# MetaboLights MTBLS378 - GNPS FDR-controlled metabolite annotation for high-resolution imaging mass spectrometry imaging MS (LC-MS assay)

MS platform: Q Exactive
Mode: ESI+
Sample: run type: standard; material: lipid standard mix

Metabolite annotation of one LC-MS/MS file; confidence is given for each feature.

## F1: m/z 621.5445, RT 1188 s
95.086, 46 (C7H11+) | 109.101, 31 | 247.242, 89 (C18H31+) | 265.252, 189 (C18H33O+) | 339.289, 999 (C21H39O3+) |
529.501, 36 | 603.535, 731 (C39H71O4+ loss of H2O) | 621.544, 208 (C39H73O5+ (precursor))
Assignment: Likely formula C39H72O5 ([M+H]+, ion C39H73O5+). Estimated probability 0.99.

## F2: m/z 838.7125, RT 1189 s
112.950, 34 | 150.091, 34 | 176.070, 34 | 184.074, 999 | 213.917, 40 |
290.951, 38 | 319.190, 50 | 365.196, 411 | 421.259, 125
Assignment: No confident match or formula.

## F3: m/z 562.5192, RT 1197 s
73.081, 62 | 73.085, 93 | 83.895, 55 | 107.050, 306 (C7H7O+) | 149.060, 999 (C9H9O2+) |
167.071, 613 (C9H11O3+) | 184.074, 73 | 264.269, 60 (C18H34N+) | 433.371, 120 | 517.457, 100
Assignment: Likely formula C36H64O3 ([M+NH4]+, ion C36H68NO3+). Estimated probability 0.98.
Chance of each structure for C36H64O3 [M+NH4]+: CCCCCCCCCCCCCCCCCCCCCCCCCCCOC(=O)CCc1ccc(O)cc1 (in silico) 0.14; other 0.86

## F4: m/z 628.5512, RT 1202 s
89.060, 45 | 133.086, 95 | 177.112, 34 | 327.255, 47 (C19H35O4+) | 355.284, 999 (C21H39O4+) |
383.316, 851 (C23H43O4+) | 411.347, 416 (C25H47O4+) | 415.253, 52 | 439.379, 149 (C27H51O4+) | 467.411, 235 (C29H55O4+) |
495.441, 39 | 523.473, 495 (C33H63O4+)
Assignment: [M+NH4]+ of TG 34:0, C37H70O6 (rule-based lipid annotation).

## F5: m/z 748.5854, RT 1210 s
87.093, 79 | 108.937, 61 | 184.074, 505 | 601.519, 92 (C39H69O4+) | 608.578, 79 |
609.574, 450 | 705.502, 999 | 723.744, 97
Assignment: [M+H]+ of PC 33:0, C41H82NO8P (rule-based lipid annotation). Only the total of carbons and double bonds is known.

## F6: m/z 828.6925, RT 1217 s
184.074, 914 | 249.873, 31 | 264.269, 668 (C18H34N+) | 308.065, 41 | 384.384, 35 |
618.618, 229 (C41H80NO2+) | 630.619, 999 (C42H80NO2+) | 632.635, 124 | 648.630, 605 (C42H82NO3+) | 810.416, 31 |
810.683, 210 (C48H92NO8+ loss of H2O)
Assignment: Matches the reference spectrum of HexCer 42:1;O3: C48H93NO9, ion [M+H]+.

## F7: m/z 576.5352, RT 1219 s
71.002, 206 | 107.050, 488 (C7H7O+) | 149.060, 999 (C9H9O2+) | 167.070, 548 (C9H11O3+) | 205.123, 34 |
447.384, 534 (C29H51O3+)
Assignment: Likely formula C37H66O3 ([M+NH4]+, ion C37H70NO3+). Estimated probability 0.99.
Chance of each structure for C37H66O3 [M+NH4]+: icosyl 3-(3,5-ditert-butyl-4-hydroxyphenyl)propanoate, CCCCCCCCCCCCCCCCCCCCOC(=O)CCc1cc(C(C)(C)C)c(O)c(C(C)(C)C)c1 0.46; CCCCCCCCCCC(CCCCCCCC)COC(=O)CCc1cc(C(C)(C)C)c(O)c(C(C)(C)C)c1 0.05; icosan-9-yl 3-(3,5-ditert-butyl-4-hydroxyphenyl)propanoate, CCCCCCCCCCCC(CCCCCCCC)OC(=O)CCc1cc(C(C)(C)C)c(O)c(C(C)(C)C)c1 0.04; other 0.45

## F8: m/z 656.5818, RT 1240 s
355.285, 122 (C21H39O4+) | 383.316, 999 (C23H43O4+) | 411.347, 121 (C25H47O4+) | 439.378, 217 (C27H51O4+) | 495.440, 36 |
523.473, 31 | 551.504, 356 (C35H67O4+)
Assignment: Level 3: TG 36:0 | C39H74O6 | [M+NH4]+. Sum composition; the individual chains are not resolved.
